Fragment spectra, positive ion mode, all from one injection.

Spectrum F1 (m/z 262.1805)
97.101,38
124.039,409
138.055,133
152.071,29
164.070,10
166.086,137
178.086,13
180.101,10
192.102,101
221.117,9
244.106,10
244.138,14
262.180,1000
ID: Ion C16H24NO2+, likely [M+H]+ of C16H23NO2; structure open. Estimated probability 0.92. It comes off at 8.3 min.
Possible structures for C16H23NO2 [M+H]+ (probability): 0.32 C=CC1(C)CC(C)CC(C)C1c1c(O)cc[nH]c1=O; 0.22 deoxy-PF1140, CC1CC(C)C2c3c(ccnc3O)OC(C)C2(C)C1; 0.05 Hypocrellutin B, CC1CC(C)C2c3c(cc[nH]c3=O)OC(C)(C1)C2C; 0.05 CC=C(C)CC(C)CC(C)=Cc1c(O)cc[nH]c1=O; 0.36 something else

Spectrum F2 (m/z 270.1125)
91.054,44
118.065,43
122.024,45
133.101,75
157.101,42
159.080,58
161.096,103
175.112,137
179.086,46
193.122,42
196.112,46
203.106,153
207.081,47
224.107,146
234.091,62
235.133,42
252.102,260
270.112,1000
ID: Ion C16H16NO3+, likely [M+H]+ of C16H15NO3; structure open. Estimated probability 0.83. It comes off at 8.5 min.

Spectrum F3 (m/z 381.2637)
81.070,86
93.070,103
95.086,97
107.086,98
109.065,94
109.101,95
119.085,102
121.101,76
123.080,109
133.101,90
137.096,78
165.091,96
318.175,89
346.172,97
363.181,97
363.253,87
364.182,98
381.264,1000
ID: Composition C22H37O5+; not identified further. Estimated probability 0.96. It comes off at 7.5 min.

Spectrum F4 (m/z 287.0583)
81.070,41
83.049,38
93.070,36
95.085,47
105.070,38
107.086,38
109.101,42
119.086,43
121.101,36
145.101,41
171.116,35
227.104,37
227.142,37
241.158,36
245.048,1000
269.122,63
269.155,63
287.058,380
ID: Composition C15H12ClN2O2+; not identified further. Estimated probability 0.99. It comes off at 7.6 min.

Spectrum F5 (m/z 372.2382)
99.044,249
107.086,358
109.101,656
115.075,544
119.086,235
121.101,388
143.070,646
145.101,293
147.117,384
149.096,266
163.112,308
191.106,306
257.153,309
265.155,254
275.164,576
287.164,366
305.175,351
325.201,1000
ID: Ion C19H34NO6+, likely [M+NH4]+ of C19H30O6; structure open. Estimated probability 0.97. It comes off at 8.0 min.

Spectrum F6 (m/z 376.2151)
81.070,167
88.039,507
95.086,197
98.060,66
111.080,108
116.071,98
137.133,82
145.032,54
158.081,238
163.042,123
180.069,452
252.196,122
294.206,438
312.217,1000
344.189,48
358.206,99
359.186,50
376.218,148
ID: Best ion formula, uncertain: C18H34NO5S+. Estimated probability 0.65. It comes off at 8.3 min.

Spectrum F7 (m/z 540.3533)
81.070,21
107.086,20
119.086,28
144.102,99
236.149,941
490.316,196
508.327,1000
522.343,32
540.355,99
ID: Ion C29H50NO8+, likely [M+H]+ of C29H49NO8; structure open. Estimated probability 0.81. It comes off at 8.4 min.

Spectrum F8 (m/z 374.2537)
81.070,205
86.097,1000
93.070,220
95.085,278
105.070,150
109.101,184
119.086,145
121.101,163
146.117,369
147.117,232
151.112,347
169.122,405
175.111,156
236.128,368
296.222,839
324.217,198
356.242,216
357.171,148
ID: Ion C19H36NO6+, likely [M+H]+ of C19H35NO6; structure open. Likely class: Carboxylic acids and derivatives. Estimated probability 0.93. It comes off at 7.8 min.

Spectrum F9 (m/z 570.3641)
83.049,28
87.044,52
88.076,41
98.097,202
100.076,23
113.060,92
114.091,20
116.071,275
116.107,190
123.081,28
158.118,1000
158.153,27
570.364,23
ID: Composition C30H52NO9+; not identified further. Likely class: Organooxygen compounds. Estimated probability 0.98. It comes off at 8.1 min.

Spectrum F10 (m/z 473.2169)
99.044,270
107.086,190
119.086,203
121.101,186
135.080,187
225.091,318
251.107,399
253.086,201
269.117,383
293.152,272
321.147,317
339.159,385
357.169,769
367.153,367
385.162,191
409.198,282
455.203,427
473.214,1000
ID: Composition C26H33O8+; not identified further. Estimated probability 0.94. It comes off at 7.5 min.

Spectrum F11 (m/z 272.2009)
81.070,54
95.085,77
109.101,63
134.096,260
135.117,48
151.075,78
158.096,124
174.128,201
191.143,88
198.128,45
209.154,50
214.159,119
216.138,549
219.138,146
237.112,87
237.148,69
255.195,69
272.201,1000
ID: Best ion formula, uncertain: C18H26NO+. Estimated probability 0.88. It comes off at 7.9 min.

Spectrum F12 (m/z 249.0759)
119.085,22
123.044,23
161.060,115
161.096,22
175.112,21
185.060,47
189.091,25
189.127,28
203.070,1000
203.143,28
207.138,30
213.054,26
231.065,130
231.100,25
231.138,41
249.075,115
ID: Ion C13H13O5+, likely [M+H]+ of C13H12O5; structure open. Estimated probability 0.88. It comes off at 7.5 min.

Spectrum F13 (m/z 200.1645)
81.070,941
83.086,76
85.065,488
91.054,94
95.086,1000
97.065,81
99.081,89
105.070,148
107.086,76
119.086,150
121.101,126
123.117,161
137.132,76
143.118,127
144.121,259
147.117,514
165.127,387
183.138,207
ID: Composition C11H22NO2+; not identified further. Estimated probability 0.96. It comes off at 7.7 min.

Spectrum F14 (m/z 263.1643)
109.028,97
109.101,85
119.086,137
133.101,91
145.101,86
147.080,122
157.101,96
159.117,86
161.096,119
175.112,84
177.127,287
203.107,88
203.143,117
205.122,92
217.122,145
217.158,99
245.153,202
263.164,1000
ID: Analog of Eremofortin B (C=C(C)C1CC2(C)C(=CC1=O)C1OC1C(O)C2C); mass difference +14.0157, +CH2. 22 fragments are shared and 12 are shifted. So [M+H]+ of C16H22O3. Treat the relationship as a lead only. It comes off at 8.6 min.

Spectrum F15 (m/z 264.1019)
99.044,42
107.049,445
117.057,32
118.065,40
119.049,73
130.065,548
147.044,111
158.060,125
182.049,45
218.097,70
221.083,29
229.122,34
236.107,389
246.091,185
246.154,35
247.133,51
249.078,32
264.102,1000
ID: Ion C17H14NO2+, likely [M+H]+ of C17H13NO2; structure open. Estimated probability 0.92. It comes off at 7.9 min.

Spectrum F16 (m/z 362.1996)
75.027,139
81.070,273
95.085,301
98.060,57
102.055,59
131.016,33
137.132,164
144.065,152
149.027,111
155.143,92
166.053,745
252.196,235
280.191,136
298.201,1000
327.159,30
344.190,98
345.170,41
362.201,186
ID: Best ion formula, uncertain: C17H32NO5S+. Estimated probability 0.61. It comes off at 7.5 min.

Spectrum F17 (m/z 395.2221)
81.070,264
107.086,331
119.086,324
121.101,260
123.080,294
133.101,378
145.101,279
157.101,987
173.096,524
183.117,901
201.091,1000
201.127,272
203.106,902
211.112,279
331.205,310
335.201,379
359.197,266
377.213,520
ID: Composition C25H31O4+; not identified further. Estimated probability 0.99. It comes off at 8.6 min.

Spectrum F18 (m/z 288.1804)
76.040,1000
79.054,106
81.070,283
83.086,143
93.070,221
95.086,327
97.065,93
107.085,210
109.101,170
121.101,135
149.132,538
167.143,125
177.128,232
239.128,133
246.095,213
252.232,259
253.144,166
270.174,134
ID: Ion C14H26NO5+, likely [M+H]+ of C14H25NO5; structure open. Likely class: Carboxylic acids and derivatives. Estimated probability 0.95. It comes off at 7.8 min.
Possible structures for C14H25NO5 [M+H]+ (probability): 0.16 O=C(O)CCCCCCCCCCC(=O)NCC(=O)O (in silico); 0.84 something else

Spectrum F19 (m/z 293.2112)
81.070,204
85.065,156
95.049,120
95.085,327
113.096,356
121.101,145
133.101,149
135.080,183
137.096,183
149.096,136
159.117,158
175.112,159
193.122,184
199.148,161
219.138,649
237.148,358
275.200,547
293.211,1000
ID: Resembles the [M+H-H2O]+ spectrum of 7-methylidene-10-oxo-4-propan-2-ylundec-5-enoic acid (C=C(C=CC(CCC(=O)O)C(C)C)CCC(C)=O, m/z 235.1693); the precursor differs by +C3H6O. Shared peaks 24, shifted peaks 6. Ion formula C18H29O3+. The formula is firmer than the structure. It comes off at 8.6 min.

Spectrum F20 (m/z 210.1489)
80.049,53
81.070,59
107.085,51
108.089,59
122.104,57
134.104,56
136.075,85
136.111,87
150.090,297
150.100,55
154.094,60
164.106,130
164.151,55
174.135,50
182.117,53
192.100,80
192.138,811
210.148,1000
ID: Composition C12H20NO2+; not identified further. Another ion of the same compound would help confirm this. Estimated probability 0.91. It comes off at 7.5 min.

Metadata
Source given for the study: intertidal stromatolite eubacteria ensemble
MS platform: Q Exactive
Sample: method: C18 reverse phase, positive ESI, Q Exactive; setting: stromatolite barrage pool; material: pool water (dissolved organic matter); site: S2
Title: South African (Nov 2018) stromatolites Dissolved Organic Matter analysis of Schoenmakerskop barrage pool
